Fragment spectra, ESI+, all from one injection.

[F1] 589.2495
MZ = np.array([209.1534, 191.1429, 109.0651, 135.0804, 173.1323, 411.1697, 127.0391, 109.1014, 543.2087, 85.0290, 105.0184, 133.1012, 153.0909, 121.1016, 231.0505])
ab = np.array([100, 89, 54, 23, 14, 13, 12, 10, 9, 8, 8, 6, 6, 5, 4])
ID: C27H41O14+; most likely C27H40O14 as [M+H]+. No structure assigned. RT 4.9 min.
Peak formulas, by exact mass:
  543.2087 C25H35O13+
  231.0505 C9H11O7+
  209.1534 C13H21O2+
  191.1429 C13H19O+
  173.1323 C13H17+
  153.0909 C9H13O2+
  135.0804 C9H11O+
  133.1012 C10H13+
  127.0391 C6H7O3+
  121.1016 C9H13+
  109.1014 C8H13+
  109.0651 C7H9O+
  105.0184 C3H5O4+
  85.0290 C4H5O2+

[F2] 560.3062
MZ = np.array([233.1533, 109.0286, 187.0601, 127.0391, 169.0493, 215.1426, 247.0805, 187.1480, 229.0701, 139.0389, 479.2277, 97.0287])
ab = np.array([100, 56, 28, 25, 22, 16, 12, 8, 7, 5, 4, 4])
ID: C27H46NO11+; most likely C27H42O11 as [M+NH4]+. No structure assigned. RT 5.3 min.
Peak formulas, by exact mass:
  479.2277 C25H35O9+
  247.0805 C10H15O7+
  233.1533 C15H21O2+
  229.0701 C10H13O6+
  215.1426 C15H19O+
  187.1480 C14H19+
  187.0601 C8H11O5+
  169.0493 C8H9O4+
  139.0389 C7H7O3+
  127.0391 C6H7O3+
  109.0286 C6H5O2+
  97.0287 C5H5O2+

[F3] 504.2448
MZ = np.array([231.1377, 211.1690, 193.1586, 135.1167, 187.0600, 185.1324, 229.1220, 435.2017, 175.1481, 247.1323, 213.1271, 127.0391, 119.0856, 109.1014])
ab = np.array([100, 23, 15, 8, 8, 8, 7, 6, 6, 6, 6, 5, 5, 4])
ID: C23H38NO11+; most likely C23H34O11 as [M+NH4]+. No structure assigned. RT 5.1 min.
Peak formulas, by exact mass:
  247.1323 C15H19O3+
  231.1377 C15H19O2+
  229.1220 C15H17O2+
  213.1271 C15H17O+
  211.1690 C13H23O2+
  193.1586 C13H21O+
  187.0600 C8H11O5+
  185.1324 C14H17+
  175.1481 C13H19+
  135.1167 C10H15+
  127.0391 C6H7O3+
  119.0856 C9H11+
  109.1014 C8H13+

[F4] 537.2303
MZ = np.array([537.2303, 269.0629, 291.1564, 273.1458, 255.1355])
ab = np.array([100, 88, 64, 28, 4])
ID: C25H38NaO11+; most likely C25H38O11 as [M+Na]+. No structure assigned. RT 5.3 min.
Peak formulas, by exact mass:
  537.2303 C25H38NaO11+ (precursor)
  291.1564 C15H24NaO4+
  273.1458 C15H22NaO3+
  269.0629 C10H14NaO7+
  255.1355 C15H20NaO2+

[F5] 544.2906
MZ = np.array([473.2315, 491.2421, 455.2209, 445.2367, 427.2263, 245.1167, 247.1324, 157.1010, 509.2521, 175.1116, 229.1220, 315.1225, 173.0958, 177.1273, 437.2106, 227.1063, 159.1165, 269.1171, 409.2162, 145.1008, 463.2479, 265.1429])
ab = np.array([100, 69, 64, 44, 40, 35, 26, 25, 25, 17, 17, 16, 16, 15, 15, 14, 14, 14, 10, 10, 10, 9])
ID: C30H42NO8+; most likely C30H38O8 as [M+NH4]+. No structure assigned. RT 5.2 min.
Peak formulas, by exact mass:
  509.2521 C30H37O7+
  491.2421 C30H35O6+
  473.2315 C30H33O5+
  463.2479 C29H35O5+
  455.2209 C30H31O4+
  445.2367 C29H33O4+
  427.2263 C29H31O3+
  409.2162 C29H29O2+
  315.1225 C18H19O5+
  269.1171 C17H17O3+
  265.1429 C15H21O4+
  247.1324 C15H19O3+
  245.1167 C15H17O3+
  229.1220 C15H17O2+
  227.1063 C15H15O2+
  177.1273 C12H17O+
  175.1116 C12H15O+
  173.0958 C12H13O+
  159.1165 C12H15+
  157.1010 C12H13+
  145.1008 C11H13+

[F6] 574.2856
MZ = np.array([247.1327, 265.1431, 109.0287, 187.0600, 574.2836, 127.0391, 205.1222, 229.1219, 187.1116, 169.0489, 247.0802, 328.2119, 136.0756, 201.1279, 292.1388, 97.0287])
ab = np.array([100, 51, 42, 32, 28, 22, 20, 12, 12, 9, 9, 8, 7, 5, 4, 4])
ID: C27H44NO12+; most likely C27H40O12 as [M+NH4]+. No structure assigned. RT 5.1 min.
Peak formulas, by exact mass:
  574.2836 C27H44NO12+ (precursor)
  328.2119 C17H30NO5+
  292.1388 C12H22NO7+
  265.1431 C15H21O4+
  247.1327 C15H19O3+
  247.0802 C10H15O7+
  229.1219 C15H17O2+
  205.1222 C13H17O2+
  201.1279 C14H17O+
  187.1116 C13H15O+
  187.0600 C8H11O5+
  169.0489 C8H9O4+
  127.0391 C6H7O3+
  109.0287 C6H5O2+
  97.0287 C5H5O2+

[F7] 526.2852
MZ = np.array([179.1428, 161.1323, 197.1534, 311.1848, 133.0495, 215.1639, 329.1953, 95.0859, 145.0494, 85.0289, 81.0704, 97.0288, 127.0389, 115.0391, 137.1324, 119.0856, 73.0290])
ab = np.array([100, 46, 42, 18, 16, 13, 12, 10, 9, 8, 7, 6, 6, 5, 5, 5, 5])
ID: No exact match. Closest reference: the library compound, CC(C=CC1(O)C(C)CC(=O)CC1(C)C)OC1OC(COC2OCC(O)C(O)C2O)C(O)C(O)C1O ([M+NH4]+ 538.2858), shifted by -12.0000 (-C). Likely C23H40O12, observed as [M+NH4]+. The link is tentative. RT 5.1 min.
Peak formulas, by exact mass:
  329.1953 C17H29O6+
  197.1534 C12H21O2+
  179.1428 C12H19O+
  161.1323 C12H17+
  137.1324 C10H17+
  133.0495 C5H9O4+
  115.0391 C5H7O3+
  97.0288 C5H5O2+
  95.0859 C7H11+
  85.0289 C4H5O2+
  81.0704 C6H9+
  73.0290 C3H5O2+

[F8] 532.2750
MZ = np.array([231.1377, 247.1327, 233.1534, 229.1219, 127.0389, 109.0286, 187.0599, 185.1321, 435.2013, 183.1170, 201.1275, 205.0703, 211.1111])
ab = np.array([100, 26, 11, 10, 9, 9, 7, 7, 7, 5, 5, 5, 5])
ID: C25H42NO11+; most likely C25H38O11 as [M+NH4]+. No structure assigned. RT 5.2 min.
Peak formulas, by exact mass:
  435.2013 C23H31O8+
  247.1327 C15H19O3+
  233.1534 C15H21O2+
  231.1377 C15H19O2+
  229.1219 C15H17O2+
  211.1111 C15H15O+
  205.0703 C8H13O6+
  201.1275 C14H17O+
  187.0599 C8H11O5+
  185.1321 C14H17+
  183.1170 C14H15+
  127.0389 C6H7O3+
  109.0286 C6H5O2+

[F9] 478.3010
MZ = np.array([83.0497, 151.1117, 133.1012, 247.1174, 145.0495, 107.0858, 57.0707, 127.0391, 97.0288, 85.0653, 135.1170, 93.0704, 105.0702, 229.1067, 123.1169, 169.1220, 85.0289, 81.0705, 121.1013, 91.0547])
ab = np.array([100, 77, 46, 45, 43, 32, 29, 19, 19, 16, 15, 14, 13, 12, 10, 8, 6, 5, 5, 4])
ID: C23H44NO9+; most likely C23H40O9 as [M+NH4]+. No structure assigned. RT 4.8 min.
Peak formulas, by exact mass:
  247.1174 C11H19O6+
  229.1067 C11H17O5+
  169.1220 C10H17O2+
  151.1117 C10H15O+
  145.0495 C6H9O4+
  135.1170 C10H15+
  133.1012 C10H13+
  127.0391 C6H7O3+
  123.1169 C9H15+
  121.1013 C9H13+
  107.0858 C8H11+
  105.0702 C8H9+
  97.0288 C5H5O2+
  93.0704 C7H9+
  91.0547 C7H7+
  85.0653 C5H9O+
  85.0289 C4H5O2+
  83.0497 C5H7O+
  81.0705 C6H9+
  57.0707 C4H9+

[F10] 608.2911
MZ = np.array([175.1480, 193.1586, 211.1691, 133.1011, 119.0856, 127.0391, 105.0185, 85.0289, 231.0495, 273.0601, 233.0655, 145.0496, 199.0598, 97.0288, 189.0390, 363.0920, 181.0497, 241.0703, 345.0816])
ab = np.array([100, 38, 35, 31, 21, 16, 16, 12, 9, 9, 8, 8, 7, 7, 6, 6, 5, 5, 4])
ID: C27H46NO14+; most likely C27H42O14 as [M+NH4]+. No structure assigned. RT 5.0 min.
Peak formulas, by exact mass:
  363.0920 C14H19O11+
  345.0816 C14H17O10+
  273.0601 C11H13O8+
  241.0703 C11H13O6+
  233.0655 C9H13O7+
  231.0495 C9H11O7+
  211.1691 C13H23O2+
  199.0598 C9H11O5+
  193.1586 C13H21O+
  189.0390 C7H9O6+
  181.0497 C9H9O4+
  175.1480 C13H19+
  145.0496 C6H9O4+
  133.1011 C10H13+
  127.0391 C6H7O3+
  119.0856 C9H11+
  105.0185 C3H5O4+
  97.0288 C5H5O2+
  85.0289 C4H5O2+

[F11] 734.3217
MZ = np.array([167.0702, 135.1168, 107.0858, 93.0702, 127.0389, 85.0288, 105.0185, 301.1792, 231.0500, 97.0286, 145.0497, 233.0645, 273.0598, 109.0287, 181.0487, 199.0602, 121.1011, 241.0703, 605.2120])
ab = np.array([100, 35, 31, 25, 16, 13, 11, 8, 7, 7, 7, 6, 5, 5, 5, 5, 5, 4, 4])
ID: C33H52NO17+; most likely C33H48O17 as [M+NH4]+. No structure assigned. RT 5.4 min.
Peak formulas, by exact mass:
  301.1792 C19H25O3+
  273.0598 C11H13O8+
  241.0703 C11H13O6+
  231.0500 C9H11O7+
  199.0602 C9H11O5+
  181.0487 C9H9O4+
  167.0702 C9H11O3+
  145.0497 C6H9O4+
  135.1168 C10H15+
  127.0389 C6H7O3+
  121.1011 C9H13+
  109.0287 C6H5O2+
  107.0858 C8H11+
  105.0185 C3H5O4+
  97.0286 C5H5O2+
  93.0702 C7H9+
  85.0288 C4H5O2+

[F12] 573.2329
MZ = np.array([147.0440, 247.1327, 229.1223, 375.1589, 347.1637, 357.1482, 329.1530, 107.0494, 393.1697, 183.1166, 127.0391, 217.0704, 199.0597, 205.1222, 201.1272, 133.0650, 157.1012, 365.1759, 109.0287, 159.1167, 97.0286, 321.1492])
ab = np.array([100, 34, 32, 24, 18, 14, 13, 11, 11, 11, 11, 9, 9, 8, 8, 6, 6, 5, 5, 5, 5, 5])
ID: The ion is C30H37O11+. RT 4.8 min.
Peak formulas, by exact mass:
  393.1697 C24H25O5+
  375.1589 C24H23O4+
  365.1759 C23H25O4+
  347.1637 C23H23O3+
  329.1530 C23H21O2+
  321.1492 C21H21O3+
  247.1327 C15H19O3+
  229.1223 C15H17O2+
  217.0704 C9H13O6+
  205.1222 C13H17O2+
  201.1272 C14H17O+
  199.0597 C9H11O5+
  183.1166 C14H15+
  159.1167 C12H15+
  157.1012 C12H13+
  147.0440 C9H7O2+
  133.0650 C9H9O+
  127.0391 C6H7O3+
  109.0287 C6H5O2+
  107.0494 C7H7O+
  97.0286 C5H5O2+

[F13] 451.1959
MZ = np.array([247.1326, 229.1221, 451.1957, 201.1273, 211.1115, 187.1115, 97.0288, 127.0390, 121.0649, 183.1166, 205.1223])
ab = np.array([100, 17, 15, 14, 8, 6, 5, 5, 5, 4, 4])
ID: The ion is C23H31O9+. RT 5.2 min.
Peak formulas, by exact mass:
  451.1957 C23H31O9+ (precursor)
  247.1326 C15H19O3+
  229.1221 C15H17O2+
  211.1115 C15H15O+
  205.1223 C13H17O2+
  201.1273 C14H17O+
  187.1115 C13H15O+
  183.1166 C14H15+
  127.0390 C6H7O3+
  121.0649 C8H9O+
  97.0288 C5H5O2+

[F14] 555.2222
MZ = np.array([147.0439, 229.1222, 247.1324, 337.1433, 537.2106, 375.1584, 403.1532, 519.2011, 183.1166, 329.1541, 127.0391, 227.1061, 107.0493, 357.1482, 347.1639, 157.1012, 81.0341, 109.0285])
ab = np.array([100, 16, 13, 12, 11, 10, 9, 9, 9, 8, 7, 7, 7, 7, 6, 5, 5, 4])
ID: The ion is C30H35O10+. RT 5.0 min.
Peak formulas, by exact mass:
  537.2106 C30H33O9+
  519.2011 C30H31O8+
  403.1532 C25H23O5+
  375.1584 C24H23O4+
  357.1482 C24H21O3+
  347.1639 C23H23O3+
  337.1433 C21H21O4+
  329.1541 C23H21O2+
  247.1324 C15H19O3+
  229.1222 C15H17O2+
  227.1061 C15H15O2+
  183.1166 C14H15+
  157.1012 C12H13+
  147.0439 C9H7O2+
  127.0391 C6H7O3+
  109.0285 C6H5O2+
  107.0493 C7H7O+
  81.0341 C5H5O+

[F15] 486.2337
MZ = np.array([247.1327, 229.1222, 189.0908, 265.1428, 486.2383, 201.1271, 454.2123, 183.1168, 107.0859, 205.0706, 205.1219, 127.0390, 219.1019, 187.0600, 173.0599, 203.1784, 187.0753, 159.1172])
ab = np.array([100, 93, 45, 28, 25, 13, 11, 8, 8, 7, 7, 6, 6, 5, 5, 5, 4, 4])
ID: C23H36NO10+; most likely C23H32O10 as [M+NH4]+. No structure assigned. RT 5.3 min.
Peak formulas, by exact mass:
  486.2383 C23H36NO10+ (precursor)
  265.1428 C15H21O4+
  247.1327 C15H19O3+
  229.1222 C15H17O2+
  219.1019 C13H15O3+
  205.1219 C13H17O2+
  205.0706 C8H13O6+
  201.1271 C14H17O+
  189.0908 C12H13O2+
  187.0753 C12H11O2+
  187.0600 C8H11O5+
  183.1168 C14H15+
  173.0599 C11H9O2+
  159.1172 C12H15+
  127.0390 C6H7O3+
  107.0859 C8H11+

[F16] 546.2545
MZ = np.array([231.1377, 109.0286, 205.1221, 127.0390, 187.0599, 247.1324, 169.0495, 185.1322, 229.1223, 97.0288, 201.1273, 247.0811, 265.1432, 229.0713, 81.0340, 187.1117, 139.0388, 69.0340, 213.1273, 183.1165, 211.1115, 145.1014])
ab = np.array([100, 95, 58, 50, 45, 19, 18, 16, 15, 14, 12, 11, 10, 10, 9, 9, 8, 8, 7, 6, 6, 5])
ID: C25H40NO12+; most likely C25H36O12 as [M+NH4]+. No structure assigned. RT 5.2 min.
Peak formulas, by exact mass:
  265.1432 C15H21O4+
  247.1324 C15H19O3+
  247.0811 C10H15O7+
  231.1377 C15H19O2+
  229.1223 C15H17O2+
  229.0713 C10H13O6+
  213.1273 C15H17O+
  211.1115 C15H15O+
  205.1221 C13H17O2+
  201.1273 C14H17O+
  187.1117 C13H15O+
  187.0599 C8H11O5+
  185.1322 C14H17+
  183.1165 C14H15+
  169.0495 C8H9O4+
  145.1014 C11H13+
  139.0388 C7H7O3+
  127.0390 C6H7O3+
  109.0286 C6H5O2+
  97.0288 C5H5O2+
  81.0340 C5H5O+
  69.0340 C4H5O+

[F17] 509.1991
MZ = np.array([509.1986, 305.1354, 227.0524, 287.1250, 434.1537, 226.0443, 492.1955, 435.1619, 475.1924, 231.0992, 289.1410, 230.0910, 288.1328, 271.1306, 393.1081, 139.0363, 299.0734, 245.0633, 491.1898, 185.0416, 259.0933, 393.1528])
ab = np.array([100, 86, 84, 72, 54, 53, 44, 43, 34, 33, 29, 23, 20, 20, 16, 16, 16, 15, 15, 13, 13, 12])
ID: C23H34NaO11+; most likely C23H34O11 as [M+Na]+. No structure assigned. RT 5.2 min.
Peak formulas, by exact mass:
  509.1986 C23H34NaO11+ (precursor)
  492.1955 C23H33NaO10+•
  491.1898 C23H32NaO10+
  435.1619 C20H28NaO9+
  434.1537 C20H27NaO9+•
  305.1354 C15H22NaO5+
  299.0734 C11H16NaO8+
  289.1410 C15H22NaO4+
  288.1328 C15H21NaO4+•
  287.1250 C15H20NaO4+
  271.1306 C15H20NaO3+
  259.0933 C13H16NaO4+
  245.0633 C8H14NaO7+
  231.0992 C12H16NaO3+
  230.0910 C12H15NaO3+•
  227.0524 C8H12NaO6+
  185.0416 C6H10NaO5+
  139.0363 C5H8NaO3+

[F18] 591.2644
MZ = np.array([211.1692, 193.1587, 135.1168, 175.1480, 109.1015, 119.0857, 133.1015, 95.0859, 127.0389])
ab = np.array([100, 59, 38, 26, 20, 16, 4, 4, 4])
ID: The ion is C27H43O14+. Class: Fatty Acyls. RT 4.9 min.
Peak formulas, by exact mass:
  211.1692 C13H23O2+
  193.1587 C13H21O+
  175.1480 C13H19+
  135.1168 C10H15+
  133.1015 C10H13+
  127.0389 C6H7O3+
  119.0857 C9H11+
  109.1015 C8H13+
  95.0859 C7H11+

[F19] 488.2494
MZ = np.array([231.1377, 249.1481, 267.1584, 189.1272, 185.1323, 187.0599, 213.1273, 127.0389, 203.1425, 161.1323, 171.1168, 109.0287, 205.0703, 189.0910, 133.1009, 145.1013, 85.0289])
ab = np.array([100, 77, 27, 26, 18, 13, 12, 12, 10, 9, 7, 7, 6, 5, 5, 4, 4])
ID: C23H38NO10+; most likely C23H34O10 as [M+NH4]+. No structure assigned. RT 5.1 min.
Peak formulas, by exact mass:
  267.1584 C15H23O4+
  249.1481 C15H21O3+
  231.1377 C15H19O2+
  213.1273 C15H17O+
  205.0703 C8H13O6+
  203.1425 C14H19O+
  189.1272 C13H17O+
  189.0910 C12H13O2+
  187.0599 C8H11O5+
  185.1323 C14H17+
  171.1168 C13H15+
  161.1323 C12H17+
  145.1013 C11H13+
  133.1009 C10H13+
  127.0389 C6H7O3+
  109.0287 C6H5O2+
  85.0289 C4H5O2+

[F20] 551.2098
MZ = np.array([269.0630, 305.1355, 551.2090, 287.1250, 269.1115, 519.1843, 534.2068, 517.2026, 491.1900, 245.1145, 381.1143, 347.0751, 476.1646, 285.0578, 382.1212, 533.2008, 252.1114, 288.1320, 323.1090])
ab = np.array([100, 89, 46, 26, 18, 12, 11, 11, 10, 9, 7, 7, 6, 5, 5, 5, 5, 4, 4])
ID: C25H36NaO12+; most likely C25H36O12 as [M+Na]+. No structure assigned. RT 5.2 min.
Peak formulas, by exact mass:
  551.2090 C25H36NaO12+ (precursor)
  534.2068 C25H35NaO11+•
  533.2008 C25H34NaO11+
  519.1843 C24H32NaO11+
  491.1900 C23H32NaO10+
  381.1143 C16H22NaO9+
  347.0751 C15H16NaO8+
  323.1090 C14H20NaO7+
  305.1355 C15H22NaO5+
  287.1250 C15H20NaO4+
  285.0578 C10H14NaO8+
  269.0630 C10H14NaO7+
  245.1145 C13H18NaO3+

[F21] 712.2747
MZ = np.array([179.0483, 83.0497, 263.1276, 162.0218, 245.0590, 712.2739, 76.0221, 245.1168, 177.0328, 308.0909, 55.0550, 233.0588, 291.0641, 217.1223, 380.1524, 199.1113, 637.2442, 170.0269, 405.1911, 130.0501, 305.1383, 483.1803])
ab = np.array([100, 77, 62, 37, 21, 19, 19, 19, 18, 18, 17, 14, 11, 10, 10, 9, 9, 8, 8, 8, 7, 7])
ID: C32H46N3O13S+; most likely C32H45N3O13S as [M+H]+. No structure assigned. Class: Carboxylic acids and derivatives. RT 5.4 min.
Peak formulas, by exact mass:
  712.2739 C32H46N3O13S+ (precursor)
  637.2442 C30H41N2O11S+
  305.1383 C17H21O5+
  263.1276 C15H19O4+
  245.1168 C15H17O3+
  217.1223 C14H17O2+
  199.1113 C14H15O+
  170.0269 C7H8NO2S+
  162.0218 C5H8NO3S+
  130.0501 C5H8NO3+
  83.0497 C5H7O+
  76.0221 C2H6NS+
  55.0550 C4H7+

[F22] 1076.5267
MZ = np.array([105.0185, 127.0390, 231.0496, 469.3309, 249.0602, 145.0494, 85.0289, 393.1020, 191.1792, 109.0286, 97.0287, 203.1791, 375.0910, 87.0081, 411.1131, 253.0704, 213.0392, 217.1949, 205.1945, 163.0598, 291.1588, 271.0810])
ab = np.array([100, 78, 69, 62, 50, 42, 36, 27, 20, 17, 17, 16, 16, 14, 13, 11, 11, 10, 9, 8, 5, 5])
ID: C51H82NO23+; most likely C51H78O23 as [M+NH4]+. No structure assigned. RT 5.3 min.
Peak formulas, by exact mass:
  469.3309 C30H45O4+
  411.1131 C15H23O13+
  393.1020 C15H21O12+
  375.0910 C15H19O11+
  291.1588 C17H23O4+
  271.0810 C12H15O7+
  253.0704 C12H13O6+
  249.0602 C9H13O8+
  231.0496 C9H11O7+
  217.1949 C16H25+
  213.0392 C9H9O6+
  205.1945 C15H25+
  203.1791 C15H23+
  191.1792 C14H23+
  163.0598 C6H11O5+
  145.0494 C6H9O4+
  127.0390 C6H7O3+
  109.0286 C6H5O2+
  105.0185 C3H5O4+
  97.0287 C5H5O2+
  87.0081 C3H3O3+
  85.0289 C4H5O2+

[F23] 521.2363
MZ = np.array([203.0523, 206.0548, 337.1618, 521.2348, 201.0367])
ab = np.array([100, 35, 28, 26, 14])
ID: C25H38NaO10+; most likely C25H38O10 as [M+Na]+. No structure assigned. RT 5.3 min.
Peak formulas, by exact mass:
  521.2348 C25H38NaO10+ (precursor)
  337.1618 C16H26NaO6+
  206.0548 C9H11NaO4+•
  203.0523 C6H12NaO6+
  201.0367 C6H10NaO6+

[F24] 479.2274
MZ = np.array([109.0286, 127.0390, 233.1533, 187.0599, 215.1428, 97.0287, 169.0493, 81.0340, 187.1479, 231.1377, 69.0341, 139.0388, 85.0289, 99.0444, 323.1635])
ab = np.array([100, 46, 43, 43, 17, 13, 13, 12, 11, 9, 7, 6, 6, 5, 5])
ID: The ion is C25H35O9+. Class: Prenol lipids. RT 5.3 min.
Peak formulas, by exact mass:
  233.1533 C15H21O2+
  231.1377 C15H19O2+
  215.1428 C15H19O+
  187.1479 C14H19+
  187.0599 C8H11O5+
  169.0493 C8H9O4+
  139.0388 C7H7O3+
  127.0390 C6H7O3+
  109.0286 C6H5O2+
  99.0444 C5H7O2+
  97.0287 C5H5O2+
  85.0289 C4H5O2+
  81.0340 C5H5O+
  69.0341 C4H5O+

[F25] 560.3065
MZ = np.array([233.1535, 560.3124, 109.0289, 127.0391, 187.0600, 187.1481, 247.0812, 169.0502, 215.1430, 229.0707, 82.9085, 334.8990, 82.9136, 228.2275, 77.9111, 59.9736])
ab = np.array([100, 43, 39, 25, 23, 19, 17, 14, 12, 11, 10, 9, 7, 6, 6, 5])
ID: C27H46NO11+; most likely C27H42O11 as [M+NH4]+. No structure assigned. RT 4.8 min.
Peak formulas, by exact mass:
  560.3124 C27H46NO11+ (precursor)
  247.0812 C10H15O7+
  233.1535 C15H21O2+
  229.0707 C10H13O6+
  215.1430 C15H19O+
  187.1481 C14H19+
  187.0600 C8H11O5+
  169.0502 C8H9O4+
  127.0391 C6H7O3+
  109.0289 C6H5O2+

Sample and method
Organism: Tetraneuris herbacea
Acquired on: Orbitrap Fusion
Study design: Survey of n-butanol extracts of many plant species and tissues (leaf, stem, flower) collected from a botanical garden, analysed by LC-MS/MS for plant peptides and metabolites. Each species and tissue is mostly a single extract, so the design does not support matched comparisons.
Material: leaf
Setting: botanical garden, adult live plants
Project: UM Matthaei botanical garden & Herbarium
Tags: Plant peptides
